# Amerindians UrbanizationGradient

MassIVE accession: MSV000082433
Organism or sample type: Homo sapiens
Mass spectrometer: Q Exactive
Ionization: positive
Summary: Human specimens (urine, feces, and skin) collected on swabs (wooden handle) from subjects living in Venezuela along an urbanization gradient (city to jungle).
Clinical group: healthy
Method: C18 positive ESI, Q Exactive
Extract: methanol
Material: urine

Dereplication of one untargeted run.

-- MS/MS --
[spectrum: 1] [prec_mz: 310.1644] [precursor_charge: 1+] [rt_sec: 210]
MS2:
	292.1540	221 C16H22NO4+ (loss of H2O)
	246.1488	257 C15H20NO2+ (loss of CH2O2 + H2O)
	217.1227	999 C14H17O2+ (loss of C2H7NO3)
	199.1119	303 C14H15O+ (loss of C2H9NO4)
	196.0970	208 C10H14NO3+ (loss of C6H10O2)
	189.1275	510 C13H17O+ (loss of C3H7NO4)
	175.1121	220 C12H15O+ (loss of C4H9NO4)
	171.1170	240 C13H15+ (loss of C3H9NO5)
	157.1014	231 C12H13+ (loss of C4H11NO5)
	121.0649	712 C8H9O+ (loss of C8H15NO4)
	93.0700	365 C7H9+
	85.0286	885 C4H5O2+
	81.0701	185 C6H9+
	76.0396	420 C2H6NO2+
Result: Ion formula C16H24NO5+; adduct and structure open. Likely class: Carboxylic acids and derivatives. (p = 0.93)

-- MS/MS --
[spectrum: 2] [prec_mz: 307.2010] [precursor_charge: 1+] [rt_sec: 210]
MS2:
	307.2013	112 C17H27N2O3+ precursor
	247.1805	193 C15H23N2O+ (loss of C2H4O2)
	183.1211	46
	182.1177	999 C10H16NO2+ (loss of C7H11NO)
	164.1072	105 C10H14NO+ (loss of C7H13NO2)
	126.0914	77 C7H12NO+ (loss of C10H15NO2)
	122.0965	339 C8H12N+ (loss of C9H15NO3)
	83.0857	43 C6H11+
Result: Ion formula probably C17H27N2O3+. (p = 0.51)

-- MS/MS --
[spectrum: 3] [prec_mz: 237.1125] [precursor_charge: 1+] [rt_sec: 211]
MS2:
	237.1108	41 C13H17O4+ precursor
	196.1051	41
	195.1017	999 C11H15O3+ (loss of C2H2O)
	193.0861	95 C11H13O3+ (loss of C2H4O)
	191.1068	61 C12H15O2+ (loss of CH2O2)
	177.0912	140 C11H13O2+ (loss of C2H4O2)
	163.0755	35
	149.0963	58 C10H13O+ (loss of C3H4O3)
	147.0805	41 C10H11O+ (loss of C3H6O3)
	135.0805	314 C9H11O+ (loss of C4H6O3)
	109.1013	34
	107.0856	31
	95.0856	58 C7H11+ (loss of C6H6O4)
	93.0701	32
Result: Ion formula C13H17O4+; adduct and structure open. (p = 0.99)

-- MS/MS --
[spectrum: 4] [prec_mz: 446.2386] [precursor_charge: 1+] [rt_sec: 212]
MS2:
	235.1694	415 C15H23O2+
	217.1589	336 C15H21O+
	189.1638	999 C14H21+
	179.1068	299 C11H15O2+
	147.1170	234 C11H15+
	140.0682	165
	135.1169	673 C10H15+
	133.1013	416 C10H13+
	119.0856	207 C9H11+
	109.1013	377 C8H13+
	107.0856	672 C8H11+
	95.0856	284 C7H11+
	93.0700	418 C7H9+
	81.0701	169 C6H9+
Result: Likely formula C21H32O9 ([M+NH4]+, ion C21H36NO9+). Likely class: Prenol lipids. (p = 0.97)

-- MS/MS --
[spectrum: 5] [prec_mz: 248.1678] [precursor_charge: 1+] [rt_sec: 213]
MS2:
	231.1415	999 C12H23O2S+ (loss of NH3)
	171.1381	216 C10H19O2+ (loss of C2H7NS)
	153.1275	884 C10H17O+ (loss of C2H9NOS)
	135.1169	705 C10H15+ (loss of C2H11NO2S)
	111.1168	82 C8H15+ (loss of C4H11NO2S)
	109.1013	74 C8H13+ (loss of C4H13NO2S)
	107.0856	147 C8H11+ (loss of C4H15NO2S)
	97.0649	167 C6H9O+ (loss of C6H17NOS)
	95.0856	131 C7H11+ (loss of C5H15NO2S)
	93.0700	121 C7H9+ (loss of C5H17NO2S)
	83.0857	74 C6H11+ (loss of C6H15NO2S)
	81.0701	109 C6H9+ (loss of C6H17NO2S)
	69.0703	284 C5H9+ (loss of C7H17NO2S)
	61.0111	272 C2H5S+ (loss of C10H21NO2)
Result: Ion formula C12H26NO2S+; adduct and structure open. (p = 0.98)

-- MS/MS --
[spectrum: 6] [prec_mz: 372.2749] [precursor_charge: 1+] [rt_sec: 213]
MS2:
	372.2748	999 C20H38NO5+ precursor
	229.1800	575 C13H25O3+ (loss of C7H13NO2)
	183.1745	100 C12H23O+ (loss of C8H15NO4)
	175.1482	48 C13H19+ (loss of C7H19NO5)
	165.1640	172 C12H21+
	144.1021	63 C7H14NO2+
	123.1169	50 C9H15+
	109.1013	311 C8H13+
	95.0856	279 C7H11+
	85.0286	563 C4H5O2+
	83.0857	200 C6H11+
	81.0701	111 C6H9+
	69.0703	55 C5H9+
	60.0813	195 C3H10N+
Result: Lipid: CAR 13:1;O (C20H37NO5, [M+H]+).

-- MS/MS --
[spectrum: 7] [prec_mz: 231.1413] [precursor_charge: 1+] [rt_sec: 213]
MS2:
	231.1402	132 C12H23O2S+ precursor
	171.1381	118 C10H19O2+ (loss of C2H4S)
	153.1275	674 C10H17O+ (loss of C2H6OS)
	135.1169	999 C10H15+ (loss of C2H8O2S)
	111.1169	166 C8H15+ (loss of C4H8O2S)
	109.1013	154 C8H13+ (loss of C4H10O2S)
	107.0856	369 C8H11+ (loss of C4H12O2S)
	97.0649	359 C6H9O+ (loss of C6H14OS)
	95.0856	269 C7H11+ (loss of C5H12O2S)
	93.0700	306 C7H9+ (loss of C5H14O2S)
	83.0857	177 C6H11+ (loss of C6H12O2S)
	81.0701	222 C6H9+ (loss of C6H14O2S)
	69.0703	810 C5H9+ (loss of C7H14O2S)
	61.0111	549 C2H5S+ (loss of C10H18O2)
Result: Ion formula C12H23O2S+; adduct and structure open. (p = 0.99) Possibly an in-source product of 5.

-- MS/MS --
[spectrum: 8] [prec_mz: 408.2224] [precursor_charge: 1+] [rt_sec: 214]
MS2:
	197.1541	301 C12H21O2+
	179.1433	934 C12H19O+
	161.1328	999 C12H17+
	141.0182	115 C6H5O4+
	137.1327	205 C10H17+
	135.1166	199 C10H15+
	133.1014	159 C10H13+
	123.0804	172 C8H11O+
	121.1012	135 C9H13+
	119.0856	236 C9H11+
	107.0858	120 C8H11+
	105.0700	127 C8H9+
	95.0858	364 C7H11+
	81.0701	243 C6H9+
Result: Likely formula C18H30O9 ([M+NH4]+, ion C18H34NO9+). (p = 0.95)

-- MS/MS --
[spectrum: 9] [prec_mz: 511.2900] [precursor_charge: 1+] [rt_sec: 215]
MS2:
	299.2365	999 C21H31O+
	281.2263	805 C21H29+
	273.2213	290 C19H29O+
	271.2420	217 C20H31+
	255.2107	662 C19H27+
	163.1119	127 C11H15O+
	161.1327	148 C12H17+
	159.1169	175 C12H15+
	147.1168	140 C11H15+
	145.1013	168 C11H13+
	141.0183	226 C6H5O4+
	135.1167	129 C10H15+
	119.0857	135 C9H11+
	95.0856	130 C7H11+
Result: Likely formula C27H42O9 ([M+H]+, ion C27H43O9+). Likely class: Steroids and steroid derivatives. (p = 0.91)

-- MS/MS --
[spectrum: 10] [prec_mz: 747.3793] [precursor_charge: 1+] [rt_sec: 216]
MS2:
	374.2770	32
	373.2741	343 C24H37O3+
	356.2668	109
	355.2635	999 C24H35O2+
	337.2522	69 C24H33O+
	319.2420	50 C24H31+
	245.1535	51 C16H21O2+
	213.1638	50 C16H21+
	159.1167	31
	145.1012	32
Result: Ion formula C36H59O16+; adduct and structure open. Likely class: Steroids and steroid derivatives. (p = 0.97)

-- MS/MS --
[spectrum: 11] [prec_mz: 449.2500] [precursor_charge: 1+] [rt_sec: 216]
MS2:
	273.2214	87 C19H29O+ (loss of CH8N2O8)
	257.1558	61
	256.2142	60
	255.2108	999 C19H27+ (loss of CH10N2O9)
	173.1327	119 C13H17+
	161.1327	168 C12H17+
	159.1170	129 C12H15+
	147.1168	155 C11H15+
	145.1013	119 C11H13+
	141.0185	107 C6H5O4+
	121.1013	58 C9H13+
	107.0857	65 C8H11+
	95.0856	80 C7H11+
	81.0701	65 C6H9+
Result: Ion formula C20H37N2O9+; adduct and structure open. This ion alone may not settle the call. (p = 0.91)

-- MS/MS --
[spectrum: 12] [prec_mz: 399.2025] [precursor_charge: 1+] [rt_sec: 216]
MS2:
	363.1811	608 C20H27O6+ (loss of 2 H2O)
	157.1015	488 C12H13+
	133.1014	689 C10H13+
	131.0856	496 C10H11+
	121.1014	522 C9H13+
	119.0856	681 C9H11+
	109.1012	521 C8H13+
	107.0857	648 C8H11+
	107.0492	452 C7H7O+
	95.0856	717 C7H11+
	93.0700	590 C7H9+
	85.0286	768 C4H5O2+
	81.0701	999 C6H9+
	67.0547	577 C5H7+
Result: Likely formula C20H30O8 ([M+H]+, ion C20H31O8+). (p = 0.92).
Candidates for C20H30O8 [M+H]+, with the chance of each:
- CC1CCC2(O)C3(C)CC(=O)OC2(C1O)C1(O)C2(C)OC2(C(C)C)C(O)C31O: 8%
- Cinncassiol E, CC(C)C12CC3(O)C4(C)C1C1(O)OC(O)(C5(O)C(C)CCC45O)C3(O)C1(C)O2: 5%
- C=C1CCC2(O)C3(C)CC4(O)OC2(C1O)C1(O)C3(O)C(O)C(O)(C(C)C)C41C: 4%
- other: 83%

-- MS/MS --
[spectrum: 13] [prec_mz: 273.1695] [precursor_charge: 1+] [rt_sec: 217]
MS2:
	255.1602	266 C14H23O4+ (loss of H2O)
	237.1487	363 C14H21O3+ (loss of 2 H2O)
	219.1383	598 C14H19O2+ (loss of 3 H2O)
	213.1487	427 C12H21O3+ (loss of C2H4O2)
	201.1275	226 C14H17O+ (loss of H8O4)
	195.1380	999 C12H19O2+ (loss of C2H6O3)
	177.1275	392 C12H17O+ (loss of C2H8O4)
	159.1170	408 C12H15+ (loss of C2H10O5)
	149.1326	490 C11H17+ (loss of C3H8O5)
	135.1169	262 C10H15+ (loss of C4H10O5)
	95.0856	228 C7H11+ (loss of C7H14O5)
	93.0700	190 C7H9+ (loss of C7H16O5)
	81.0701	283 C6H9+ (loss of C8H16O5)
	67.0546	205 C5H7+
Result: Likely formula C14H24O5 ([M+H]+, ion C14H25O5+). (p = 0.88).
Candidates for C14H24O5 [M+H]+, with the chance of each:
- 8-[5-(carboxymethyl)oxolan-2-yl]octanoic acid, O=C(O)CCCCCCCC1CCC(CC(=O)O)O1: 34%
- other: 66%

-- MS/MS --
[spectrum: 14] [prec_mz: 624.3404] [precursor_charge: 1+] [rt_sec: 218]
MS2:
	448.3065	999 C26H42NO5+ (loss of C6H8O6)
	430.2964	445 C26H40NO4+ (loss of C6H10O7)
	412.2859	171 C26H38NO3+
	373.2748	218 C24H37O3+
	355.2635	665 C24H35O2+
	337.2524	387 C24H33O+
	319.2419	133 C24H31+
	309.2572	999 C23H33+
	215.1798	107 C16H23+
	199.1483	105 C15H19+
	149.1325	168 C11H17+
	147.1172	116 C11H15+
	145.1013	330 C11H13+
	141.0184	97 C6H5O4+
Result: Likely formula C32H49NO11 ([M+H]+, ion C32H50NO11+). Likely class: Steroids and steroid derivatives. (p = 0.94)

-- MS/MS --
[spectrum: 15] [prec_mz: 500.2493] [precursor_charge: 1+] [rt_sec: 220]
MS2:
	307.1902	135 C18H27O4+ (loss of C6H11NO6)
	291.0862	55
	290.1823	44
	289.1797	652 C18H25O3+
	271.1695	72 C18H23O2+
	247.0971	39
	217.0862	56 C13H13O3+
	191.1068	332 C12H15O2+
	175.0756	113 C11H11O2+
	163.0756	228 C10H11O2+
	152.0789	32
	151.0756	999 C9H11O2+
	141.0183	154 C6H5O4+
	85.0286	36
Result: Likely formula C24H34O10 ([M+NH4]+, ion C24H38NO10+). (p = 0.99)

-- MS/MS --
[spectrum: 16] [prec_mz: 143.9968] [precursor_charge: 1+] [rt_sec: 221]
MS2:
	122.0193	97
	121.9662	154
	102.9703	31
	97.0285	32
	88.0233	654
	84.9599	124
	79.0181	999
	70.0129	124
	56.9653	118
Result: Unknown.

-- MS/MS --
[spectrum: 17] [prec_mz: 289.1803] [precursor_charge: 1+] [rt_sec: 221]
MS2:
	289.1800	253 C18H25O3+ precursor
	271.1700	141 C18H23O2+ (loss of H2O)
	191.1069	840 C12H15O2+ (loss of C6H10O)
	177.0913	258 C11H13O2+ (loss of C7H12O)
	163.0755	522 C10H11O2+ (loss of C8H14O)
	151.0756	999 C9H11O2+ (loss of C9H14O)
	135.0806	393 C9H11O+ (loss of C9H14O2)
	130.0654	366
	123.1168	160 C9H15+ (loss of C9H10O3)
	109.1015	294 C8H13+ (loss of C10H12O3)
	107.0857	159 C8H11+ (loss of C10H14O3)
	95.0857	236 C7H11+ (loss of C11H14O3)
	81.0702	239 C6H9+
	69.0703	179 C5H9+
Result: Formula only (level 4): ion C18H25O3+; adduct uncertain. Possibly an in-source product of 15.

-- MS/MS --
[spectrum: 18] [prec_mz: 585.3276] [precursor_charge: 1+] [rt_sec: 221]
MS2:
	374.2787	65
	373.2742	524 C24H37O3+
	356.2675	112
	355.2638	999 C24H35O2+
	337.2536	162
	319.2418	68 C24H31+
	199.1483	67 C15H19+
	173.1326	67 C13H17+
	161.1326	117 C12H17+
	159.1171	200 C12H15+
	147.1171	76 C11H15+
	145.1017	62 C11H13+
	135.1165	55 C10H15+
	81.0701	56 C6H9+
Result: Likely formula C30H48O11 ([M+H]+, ion C30H49O11+). Likely class: Steroids and steroid derivatives. (p = 0.72).
Candidates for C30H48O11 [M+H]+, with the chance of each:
- hyocholate 6-O-(beta-glucuronate), CC(CCC(=O)O)C1CCC2C3C(O)C(OC4OC(C(=O)O)C(O)C(O)C4O)C4CC(O)CCC4(C)C3CCC12C: 8%
- CC(CCC(=O)O)C1CCC2C3C(OC4OC(C(=O)O)C(O)C(O)C4O)C(O)C4CC(O)CCC4(C)C3CCC12C: 6%
- other: 86%

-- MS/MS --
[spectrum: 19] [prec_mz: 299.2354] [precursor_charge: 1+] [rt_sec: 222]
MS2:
	299.2366	999 C21H31O+ precursor
	281.2260	904 C21H29+ (loss of H2O)
	199.1484	165 C15H19+ (loss of C6H12O)
	173.1326	178 C13H17+ (loss of C8H14O)
	161.1326	190 C12H17+ (loss of C9H14O)
	159.1169	219 C12H15+ (loss of C9H16O)
	147.1171	193 C11H15+ (loss of C10H16O)
	133.1012	197 C10H13+ (loss of C11H18O)
	121.1010	169 C9H13+ (loss of C12H18O)
	109.1013	195 C8H13+ (loss of C13H18O)
	107.0857	190 C8H11+ (loss of C13H20O)
	95.0857	284 C7H11+
	85.0650	176 C5H9O+
	81.0701	294 C6H9+
Result: Ion formula C21H31O+; adduct and structure open. Likely class: Steroids and steroid derivatives. (p = 1.00).
Candidates, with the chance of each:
- 5beta-pregnan-3,20-dione, CC(=O)C1CCC2C3CCC4CC(=O)CCC4(C)C3CCC12C as [M+H-H2O]+: 46%
- CC(=O)C1CCC2C3C=CC4=CCCCC4(C)C3CCC12C as [M+H]+: 11%
- other: 43%

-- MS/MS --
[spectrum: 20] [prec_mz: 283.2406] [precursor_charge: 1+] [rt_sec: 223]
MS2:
	283.2419	999 C21H31+ precursor
	201.1640	157 C15H21+ (loss of C6H10)
	187.1485	160 C14H19+ (loss of C7H12)
	159.1172	125 C12H15+ (loss of C9H16)
	145.1012	119 C11H13+ (loss of C10H18)
	135.1173	145 C10H15+ (loss of C11H16)
	133.1011	157 C10H13+ (loss of C11H18)
	121.1015	176 C9H13+ (loss of C12H18)
	109.1014	158 C8H13+ (loss of C13H18)
	107.0857	140 C8H11+ (loss of C13H20)
	95.0857	266 C7H11+ (loss of C14H20)
	93.0701	115 C7H9+ (loss of C14H22)
	81.0701	259 C6H9+
	69.0702	124 C5H9+
Result: Ion formula C21H31+; adduct and structure open. (p = 0.99).
Candidates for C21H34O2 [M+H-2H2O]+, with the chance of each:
- C=CC1CCC2C3C(O)CC4CC(O)CCC4(C)C3CCC12C: 13%
- C=CC1CCC2C3CCC4CC(O)CCC4(C)C3CC(O)C12C: 7%
- other: 80%

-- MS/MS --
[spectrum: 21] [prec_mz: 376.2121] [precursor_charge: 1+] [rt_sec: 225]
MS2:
	376.2143	49 C21H30NO5+ precursor
	301.1794	190 C19H25O3+ (loss of C2H5NO2)
	283.1691	132 C19H23O2+ (loss of C2H7NO3)
	273.1848	43 C18H25O2+ (loss of C3H5NO3)
	205.1228	43 C13H17O2+ (loss of C8H13NO3)
	203.1069	220 C13H15O2+ (loss of C8H15NO3)
	189.0912	68 C12H13O2+ (loss of C9H17NO3)
	177.0913	81 C11H13O2+ (loss of C10H17NO3)
	166.0947	47
	165.0913	999 C10H13O2+
	158.0816	49 C7H12NO3+
	149.0963	81 C10H13O+
	125.0961	46 C8H13O+
	109.1014	47 C8H13+
Result: Ion formula C21H30NO5+; adduct and structure open. (p = 0.96)

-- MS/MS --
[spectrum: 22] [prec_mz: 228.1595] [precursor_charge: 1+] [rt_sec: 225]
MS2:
	186.1490	444 C10H20NO2+ (loss of C2H2O)
	182.1541	344 C11H20NO+ (loss of CH2O2)
	151.1119	64
	141.1471	38
	140.1435	999 C9H18N+ (loss of C3H4O3)
	135.1172	35
	123.1169	610 C9H15+ (loss of C3H7NO3)
	109.1014	34
	95.0856	37 C7H11+ (loss of C5H11NO3)
	81.0701	455 C6H9+ (loss of C6H13NO3)
	69.0703	41 C5H9+ (loss of C7H13NO3)
	67.0546	194 C5H7+ (loss of C7H15NO3)
	60.0449	162 C2H6NO+ (loss of C10H16O2)
	55.0547	35 C4H7+ (loss of C8H15NO3)
Result: Level 3: related to the [M+H]+ ion of 1-acetamido-4-methylcyclohexane-1-carboxylic acid, CC(=O)NC1(C(=O)O)CCC(C)CC1, with +C2H4 (+28.0313 Da). Ion C12H22NO3+, neutral C12H21NO3. The link is tentative.

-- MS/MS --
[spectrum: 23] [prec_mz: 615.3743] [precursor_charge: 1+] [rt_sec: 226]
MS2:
	403.3209	272 C26H43O3+
	386.3139	101
	385.3105	999 C26H41O2+
	367.2999	219
	349.2893	198
	323.2733	100 C24H35+
	253.1951	146 C19H25+
	227.1797	96 C17H23+
	213.1640	95 C16H21+
	159.1170	94 C12H15+
	145.1013	114 C11H13+
	141.0182	90 C6H5O4+
	129.0911	274 C7H13O2+
	95.0856	100 C7H11+
Result: Likely formula C32H54O11 ([M+H]+, ion C32H55O11+). Likely class: Steroids and steroid derivatives. (p = 0.93)

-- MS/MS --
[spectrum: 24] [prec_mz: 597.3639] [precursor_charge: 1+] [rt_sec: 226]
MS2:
	385.3105	999 C26H41O2+
	367.2998	370 C26H39O+
	349.2896	312
	323.2736	137 C24H35+
	253.1952	208 C19H25+
	241.1952	114 C18H25+
	227.1799	139 C17H23+
	215.1798	120 C16H23+
	213.1641	124 C16H21+
	159.1171	117 C12H15+
	145.1013	172 C11H13+
	129.0911	232 C7H13O2+
	113.0962	104 C7H13O+
	95.0857	143 C7H11+
Result: Ion formula C32H53O10+; adduct and structure open. (p = 1.00)

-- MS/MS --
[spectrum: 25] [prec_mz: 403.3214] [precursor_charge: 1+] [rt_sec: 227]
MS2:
	403.3215	163 C26H43O3+ precursor
	386.3139	155
	385.3104	999 C26H41O2+ (loss of H2O)
	367.3002	183 C26H39O+ (loss of 2 H2O)
	349.2895	197 C26H37+ (loss of 3 H2O)
	253.1950	228
	227.1795	174 C17H23+ (loss of C9H20O3)
	213.1641	163 C16H21+ (loss of C10H22O3)
	159.1170	205 C12H15+
	147.1169	158 C11H15+
	145.1013	266 C11H13+
	129.0911	273 C7H13O2+
	107.0856	173 C8H11+
	95.0856	210 C7H11+
Result: Ion formula C26H43O3+; adduct and structure open. Likely class: Steroids and steroid derivatives. (p = 1.00) May be an in-source fragment of 23.

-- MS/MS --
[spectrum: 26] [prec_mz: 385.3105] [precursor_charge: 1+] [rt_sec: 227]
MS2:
	385.3107	999 C26H41O2+ precursor
	349.2891	221
	253.1949	209 C19H25+ (loss of C7H16O2)
	227.1795	189
	213.1639	206 C16H21+ (loss of C10H20O2)
	159.1170	257 C12H15+
	147.1170	238 C11H15+
	145.1013	217 C11H13+
	135.1169	211 C10H15+
	133.1012	202 C10H13+
	129.0912	250 C7H13O2+
	107.0855	221 C8H11+
	95.0856	304 C7H11+
	81.0701	186 C6H9+
Result: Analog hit: 24-oxocholesterol (LMST01010133) | CC(C)C(=O)CCC(C)C1CCC2C3CC=C4CC(O)CCC4(C)C3CCC12C | [M+H-H2O]+ | delta +1.9793 | +O -CH2. Ion formula C26H41O2+. The link is tentative. Co-elutes with 23, which gives this ion as a fragment: possibly formed in the source.

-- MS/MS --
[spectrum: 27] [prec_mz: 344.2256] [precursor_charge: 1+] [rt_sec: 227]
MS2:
	344.2284	404 C18H34NO3S+ precursor
	327.1989	999 C18H31O3S+ (loss of NH3)
	281.1571	991 C16H25O2S+ (loss of C2H9NO)
	249.1851	786 C16H25O2+ (loss of C2H9NOS)
	239.1467	389 C14H23OS+ (loss of C4H11NO2)
	213.1639	454 C16H21+ (loss of C2H13NO3S)
	189.1639	470 C14H21+ (loss of C4H13NO3S)
	173.1328	655 C13H17+ (loss of C5H17NO3S)
	147.1170	442 C11H15+ (loss of C7H19NO3S)
	131.0855	419 C10H11+
	121.1013	530 C9H13+
	95.0857	753 C7H11+
	85.0286	478 C4H5O2+
	81.0701	630 C6H9+
Result: The ion is best explained as C18H34NO3S+.

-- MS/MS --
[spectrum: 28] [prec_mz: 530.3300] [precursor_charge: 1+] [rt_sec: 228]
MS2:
	301.2519	53 C21H33O+
	283.2417	115 C21H31+
	258.2296	59
	257.2263	999 C19H29+
	175.1482	55 C13H19+
	161.1326	57 C12H17+
	149.1327	33
	147.1169	57 C11H15+
	141.0183	130 C6H5O4+
	135.1169	40 C10H15+
	121.1011	31
	95.0856	40
Result: Likely formula C27H44O9 ([M+NH4]+, ion C27H48NO9+). Likely class: Steroids and steroid derivatives. (p = 0.94).
Candidates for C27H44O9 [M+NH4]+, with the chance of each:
- Pregnanetriol 3a-O-b-glucuronide, CC(O)C1(O)CCC2C3CCC4CC(OC5OC(C(=O)O)C(O)C(O)C5O)CCC4(C)C3CCC21C: 36%
- CC(O)C1CCC2C3CC(OC4OC(C(=O)O)C(O)C(O)C4O)C4CC(O)CCC4(C)C3CCC12C: 7%
- CC(O)C1CCC2C3CC(O)C4CC(OC5OC(C(=O)O)C(O)C(O)C5O)CCC4(C)C3CCC12C: 6%
- CC12CCC(O)CC1CCC1C2CCC2(C)C(C(CO)OC3OC(C(=O)O)C(O)C(O)C3O)CCC12: 4%
- other: 47%

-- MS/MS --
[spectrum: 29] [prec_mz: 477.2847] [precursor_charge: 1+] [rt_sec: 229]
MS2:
	301.2521	173 C21H33O+ (loss of C6H8O6)
	284.2451	65
	283.2417	999 C21H31+ (loss of C6H10O7)
	201.1638	103 C15H21+
	187.1482	132 C14H19+
	175.1483	98 C13H19+
	173.1326	99 C13H17+
	161.1326	70 C12H17+
	149.1326	66 C11H17+
	147.1169	119 C11H15+
	141.0182	83
	135.1168	99 C10H15+
	121.1012	94 C9H13+
	95.0856	190 C7H11+
Result: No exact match. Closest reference: a known compound, CC(C(=O)Oc1coc(CO)cc1=O)C1CCC2C3CCC4CC(O)CCC4(C)C3CC(O)C12C ([M+H]+ 489.2847), shifted by -12.0000 (-C). So [M+H]+ of C27H40O7. The link is tentative.

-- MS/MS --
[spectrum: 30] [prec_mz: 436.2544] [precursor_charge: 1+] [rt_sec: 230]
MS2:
	225.1852	201 C14H25O2+
	207.1746	976 C14H23O+
	189.1639	999 C14H21+
	147.1169	191 C11H15+
	141.0183	172 C6H5O4+
	133.1013	310 C10H13+
	123.1169	238 C9H15+
	119.0856	186 C9H11+
	109.1013	309 C8H13+
	97.1013	300 C7H13+
	95.0856	250 C7H11+
	83.0857	201 C6H11+
	81.0701	216 C6H9+
	69.0703	234 C5H9+
Result: Likely formula C20H34O9 ([M+NH4]+, ion C20H38NO9+). (p = 0.95)

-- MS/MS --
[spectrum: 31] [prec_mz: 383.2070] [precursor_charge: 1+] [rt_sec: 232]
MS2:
	365.1949	775 C20H29O6+ (loss of H2O)
	221.1171	843 C13H17O3+ (loss of C7H14O4)
	203.1068	823 C13H15O2+ (loss of C7H16O5)
	175.1118	691 C12H15O+
	135.1169	678 C10H15+
	133.1014	685 C10H13+
	119.0856	706 C9H11+
	107.0860	675 C8H11+
	95.0858	653 C7H11+
	93.0701	999 C7H9+
	91.0545	638 C7H7+
	85.0286	968 C4H5O2+
	81.0702	987 C6H9+
	67.0546	702 C5H7+
Result: Ion formula C20H31O7+; adduct and structure open. (p = 0.92)

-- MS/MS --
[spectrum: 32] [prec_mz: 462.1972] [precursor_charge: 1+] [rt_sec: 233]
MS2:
	269.1381	107 C14H21O5+ (loss of C6H11NO6)
	252.1310	37
	251.1278	703 C14H19O4+
	210.1207	47
	209.1174	999 C12H17O3+
Result: Likely formula C20H28O11 ([M+NH4]+, ion C20H32NO11+). (p = 0.99)

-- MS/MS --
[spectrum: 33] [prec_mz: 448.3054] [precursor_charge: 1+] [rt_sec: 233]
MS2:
	412.2854	955 C26H38NO3+ (loss of 2 H2O)
	355.2636	308 C24H35O2+ (loss of C2H7NO3)
	337.2526	999 C24H33O+ (loss of C2H9NO4)
	319.2420	595 C24H31+ (loss of C2H11NO5)
	255.2110	290
	227.1437	280 C16H19O+
	213.1641	302 C16H21+
	209.1332	290 C16H17+
	161.1326	287 C12H17+
	159.1171	379 C12H15+
	158.0813	291 C7H12NO3+
	147.1170	295 C11H15+
	81.0701	329 C6H9+
	76.0396	711 C2H6NO2+
Result: C26H43NO6, seen as [M+H-H2O]+. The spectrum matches glycocholic acid, CC(CCC(=O)NCC(=O)O)C1CCC2C3C(O)CC4CC(O)CCC4(C)C3CC(O)C12C (MSI level 2). The spectrum does not separate it from glycohyocholic acid (CC(CCC(=O)NCC(=O)O)C1CCC2C3C(O)C(O)C4CC(O)CCC4(C)C3CCC12C).
